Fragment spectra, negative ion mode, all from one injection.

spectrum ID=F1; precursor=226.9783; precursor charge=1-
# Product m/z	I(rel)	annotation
68.9959	100	CF3-
78.9592	18
102.9887	2
112.9857	29	C2F3O2-
130.9838	3
136.9324	7
164.9272	4
180.9219	3
ID: The ion is C4HF6O4-. Class: Carboxylic acids and derivatives. Estimated probability 0.98. RT 5.7 min. CE 60.

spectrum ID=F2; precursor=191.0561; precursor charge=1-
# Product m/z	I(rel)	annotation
57.0344	3	C3H5O-
58.9589	1
59.0139	9	C2H3O2- acetate or sugar cross-ring ion
67.0191	3	C4H3O-
69.0347	3	C4H5O-
71.0139	4	C3H3O2-
73.0294	2	C3H5O2-
81.0346	4	C5H5O-
83.0502	3	C5H7O-
85.0296	56	C4H5O2-
87.0088	11	C3H3O3-
93.0346	20	C6H5O- loss of CH6O5
99.0452	3	C5H7O2- loss of C2H4O4
102.9488	3
108.0217	2
109.0298	4	C6H5O2- loss of CH6O4
111.0452	3	C6H7O2- loss of CH4O4
127.0403	7	C6H7O3- loss of CH2O2 + H2O
171.0296	2
173.0459	2	C7H9O5- loss of H2O
191.0563	100	precursor
ID: [M-H]- of Quinic acid (C7H12O6); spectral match. O=C(O)C1(O)CC(O)C(O)C(O)C1. Belongs to Organooxygen compounds. RT 5.7 min. CE 60.

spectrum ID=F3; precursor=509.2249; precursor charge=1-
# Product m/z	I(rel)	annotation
59.0139	100	C2H3O2-
68.9958	88
71.0140	60	C3H3O2-
73.0294	12	C3H5O2-
78.0988	9
83.0139	14	C4H3O2-
85.0297	20	C4H5O2-
85.8742	8
89.0244	42	C3H5O3-
90.0766	10
100.9337	10
101.0246	46	C4H5O3-
112.9856	51
113.0244	21	C5H5O3-
119.0354	12	C4H7O4-
135.0662	28	C5H11O4-
136.1052	12
151.9639	10
161.0464	17	C6H9O5-
163.1134	11	C11H15O-
174.7932	11
183.1031	92	C10H15O3-
219.1680	14
297.1191	86	C11H21O9-
495.9973	12
ID: The ion is C22H37O13-. Estimated probability 1.00. RT 5.7 min. CE 60.

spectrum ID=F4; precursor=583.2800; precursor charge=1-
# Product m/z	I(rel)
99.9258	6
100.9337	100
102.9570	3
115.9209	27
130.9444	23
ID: Not annotated. RT 5.7 min. CE 60.

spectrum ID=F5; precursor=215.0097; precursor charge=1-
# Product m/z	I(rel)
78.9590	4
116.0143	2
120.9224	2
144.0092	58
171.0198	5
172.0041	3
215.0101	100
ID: Likely formula C10H4N2O4 ([M-H]-, ion C10H3N2O4-). Estimated probability 0.99. RT 5.6 min. CE 60.
Chance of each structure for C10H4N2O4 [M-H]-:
- pyrrolo[3,4-f]isoindole-1,3,5,7-tetrone, O=c1[nH]c(=O)c2cc3c(=O)[nH]c(=O)c3cc12, p=0.49
- pyrrolo[3,4-e]isoindole-1,3,6,8-tetrone, O=c1[nH]c(=O)c2c1ccc1c(=O)[nH]c(=O)c12, p=0.11
- 3,5-diiminofuro[3,4-f][2]benzofuran-1,7-dione, N=c1oc(=O)c2cc3c(=O)oc(=N)c3cc12, p=0.04
- not listed, p=0.36

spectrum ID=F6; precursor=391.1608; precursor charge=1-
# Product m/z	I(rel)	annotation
59.0139	44	C2H3O2-
59.0745	5
69.0346	8	C4H5O-
71.0139	41	C3H3O2-
78.9589	9
85.0297	5	C4H5O2-
85.0658	7	C5H9O-
93.0349	6	C6H5O-
95.0504	6	C6H7O-
95.9710	5
97.0296	10	C5H5O2-
105.0700	6
109.0293	7	C6H5O2-
113.0250	6	C5H5O3-
122.0379	12	C7H6O2-•
139.1131	6	C9H15O-
145.1023	9	C11H13-
163.1714	6
165.0923	11	C10H13O2-
179.1083	11	C11H15O2-
183.1030	95	C10H15O3-
197.1183	65	C11H17O3-
207.1027	100	C12H15O3-
225.1138	50	C12H17O4-
233.2973	6
237.1136	15	C13H17O4-
ID: The ion is C17H27O10-. Estimated probability 0.99. RT 5.8 min. CE 60.

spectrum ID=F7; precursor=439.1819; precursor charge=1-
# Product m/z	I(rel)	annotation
55.0186	3
59.0139	100	C2H3O2-
68.9957	17
71.0139	48	C3H3O2-
72.9931	5	C2HO3-
85.0297	9	C4H5O2-
89.0245	68	C3H5O3-
92.1174	4
101.0244	28	C4H5O3-
112.9857	6
113.0247	16	C5H5O3-
119.0348	23	C4H7O4-
131.0349	39	C5H7O4-
143.0351	5	C6H7O4-
149.0454	12	C5H9O5-
179.0563	17	C6H11O6-
191.0567	24	C7H11O6-
192.1808	5
ID: The ion is C18H31O12-. Estimated probability 1.00. RT 5.5 min. CE 60.

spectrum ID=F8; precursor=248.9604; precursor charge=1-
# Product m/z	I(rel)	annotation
58.9915	5
60.9872	21
68.9958	100	CF3-
112.9857	57	C2F3O2-
154.9739	29	C2F4NaO2- loss of C2F2O2
ID: The ion is C4F6NaO4-. This ion alone may not settle the call. Estimated probability 0.96. RT 5.6 min. CE 60.

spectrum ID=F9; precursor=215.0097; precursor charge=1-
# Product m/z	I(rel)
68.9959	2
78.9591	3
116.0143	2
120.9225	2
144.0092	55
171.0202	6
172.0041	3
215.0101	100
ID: Likely formula C10H4N2O4 ([M-H]-, ion C10H3N2O4-). Estimated probability 0.99. RT 5.7 min. CE 60.
Chance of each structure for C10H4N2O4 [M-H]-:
- pyrrolo[3,4-f]isoindole-1,3,5,7-tetrone, O=c1[nH]c(=O)c2cc3c(=O)[nH]c(=O)c3cc12, p=0.49
- pyrrolo[3,4-e]isoindole-1,3,6,8-tetrone, O=c1[nH]c(=O)c2c1ccc1c(=O)[nH]c(=O)c12, p=0.11
- 3,5-diiminofuro[3,4-f][2]benzofuran-1,7-dione, N=c1oc(=O)c2cc3c(=O)oc(=N)c3cc12, p=0.04
- not listed, p=0.36

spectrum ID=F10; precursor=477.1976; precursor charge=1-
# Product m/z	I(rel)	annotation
59.0139	52	C2H3O2-
68.9961	5
71.0140	26	C3H3O2-
73.0297	16	C3H5O2-
85.0293	11	C4H5O2-
87.0452	15	C4H7O2-
89.0245	22	C3H5O3-
100.9337	27
101.0246	13	C4H5O3-
113.0247	10	C5H5O3-
117.0555	9	C5H9O3-
119.0349	6	C4H7O4-
135.0665	21	C5H11O4-
153.0922	100	C9H13O2-
161.0466	11	C6H9O5-
197.0827	9	C10H13O4-
226.8243	7
285.9429	6
297.1190	17	C11H21O9-
ID: The ion is C21H33O12-. Estimated probability 1.00. RT 5.7 min. CE 60.

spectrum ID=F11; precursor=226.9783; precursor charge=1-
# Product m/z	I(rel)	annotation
68.9958	100	CF3-
78.9592	23
102.9889	2
112.9857	33	C2F3O2-
130.9840	3
136.9322	9
164.9274	5
180.9223	4
ID: The ion is C4HF6O4-. Class: Carboxylic acids and derivatives. Estimated probability 0.98. RT 5.8 min. CE 60.

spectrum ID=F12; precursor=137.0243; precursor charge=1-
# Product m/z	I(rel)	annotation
69.0347	16
74.9911	3
78.9588	5
83.0139	44	C4H3O2- loss of C3H2O
88.0594	2
93.0346	71	C6H5O- loss of CO2
99.9258	6
108.0220	4
109.0298	17	C6H5O2- loss of CO
137.0245	100	precursor
ID: The ion is C7H5O3-. Possibly formed in the source. Estimated probability 1.00. RT 5.6 min. CE 60.

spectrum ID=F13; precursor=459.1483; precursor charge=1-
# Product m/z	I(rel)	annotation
68.9958	100	CH2NaO2-
78.9589	3
112.9857	36	C2H2NaO4-
116.9284	3
ID: The ion is C18H28NaO12-. This ion alone may not settle the call. Estimated probability 0.97. RT 5.8 min. CE 60.

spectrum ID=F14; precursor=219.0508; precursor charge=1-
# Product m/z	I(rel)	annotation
67.0191	15	C4H3O-
78.9591	13
93.0347	100	C6H5O-
99.0092	13	C4H3O3-
116.9288	14
152.1084	13
173.0456	38	C7H9O5- loss of CH2O2
219.0516	14	precursor
ID: The ion is C8H11O7-. Class: Organooxygen compounds. Estimated probability 0.99. RT 5.8 min. CE 60.

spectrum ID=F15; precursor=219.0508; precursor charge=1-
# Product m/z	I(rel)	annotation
69.0347	12	C4H5O-
71.0139	27	C3H3O2-
85.0298	15	C4H5O2-
85.9421	13
93.0347	100	C6H5O-
99.0095	18	C4H3O3-
173.0455	30	C7H9O5- loss of CH2O2
216.0448	17
219.0493	20	precursor
ID: The ion is C8H11O7-. Estimated probability 1.00. RT 5.7 min. CE 60.

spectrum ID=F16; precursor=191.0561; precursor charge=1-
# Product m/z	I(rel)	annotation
57.0344	2	C3H5O-
58.9589	2
59.0139	9	C2H3O2- acetate or sugar cross-ring ion
67.0190	2	C4H3O-
69.0344	3	C4H5O-
71.0138	4	C3H3O2-
73.0294	3	C3H5O2-
81.0346	4	C5H5O-
83.0502	2	C5H7O-
85.0296	48	C4H5O2-
87.0088	10	C3H3O3-
93.0346	20	C6H5O- loss of CH6O5
97.0296	1	C5H5O2- loss of C2H6O4
99.0451	2	C5H7O2- loss of C2H4O4
102.9487	3
108.0221	1
109.0294	4	C6H5O2- loss of CH6O4
111.0088	2
111.0454	3	C6H7O2- loss of CH4O4
127.0402	6	C6H7O3- loss of CH2O2 + H2O
171.0299	1
173.0456	3	C7H9O5- loss of H2O
191.0563	100	precursor
ID: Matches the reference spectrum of Quinic acid. Formula C7H12O6, ion [M-H]-, structure O=C(O)C1(O)CC(O)C(O)C(O)C1. (Organooxygen compounds). RT 5.5 min. CE 60.

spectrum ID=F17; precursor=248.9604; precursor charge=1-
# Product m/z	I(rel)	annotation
58.9915	5
60.9872	21
68.9958	100	CF3-
112.9857	63	C2F3O2-
154.9740	32	C2F4NaO2- loss of C2F2O2
ID: The ion is C4F6NaO4-. This ion alone may not settle the call. Estimated probability 0.96. RT 5.7 min. CE 60.

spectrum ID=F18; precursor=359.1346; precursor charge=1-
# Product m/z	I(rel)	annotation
55.0189	9	C3H3O-
57.0346	3
59.0140	29	C2H3O2-
69.0347	9	C4H5O-
71.0140	9	C3H3O2-
71.0502	7	C4H7O-
73.0295	8	C3H5O2-
83.0504	2
85.0295	5	C4H5O2-
87.0452	60	C4H7O2-
93.0346	2
97.0296	20	C5H5O2-
99.0452	5	C5H7O2-
101.0246	6	C4H5O3-
115.0401	5	C5H7O3-
123.0453	6	C7H7O2-
133.1022	5	C10H13-
135.0816	14	C9H11O-
153.0923	100	C9H13O2-
167.1092	2
177.0921	3
179.0714	10	C10H11O3-
195.1027	10	C11H15O3-
197.0821	47	C10H13O4-
239.0927	45	C12H15O5-
ID: Likely formula C16H24O9 ([M-H]-, ion C16H23O9-). Estimated probability 0.98. RT 5.8 min. CE 60.

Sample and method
Source: Quercus ilex
Mass spectrometer: Thermo Q Exactive Orbitrap
Study design: Holm oak seedlings from two populations were either kept well watered and uninoculated or exposed to combined stress (Phytophthora cinnamomi inoculation plus withheld water). Leaf metabolomes were compared on day 12 to find pathways tied to pathogen and drought response.
Material: leaf
Time: day 12
Method: negative mode
Treatment: combined stress (P. cinnamomi inoculation plus drought)
Sample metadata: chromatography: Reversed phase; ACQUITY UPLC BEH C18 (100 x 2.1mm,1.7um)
Project: Untargeted metabolomics of Quercus ilex seedlings under drought and Phytophthora cinnamomi inoculation stresses
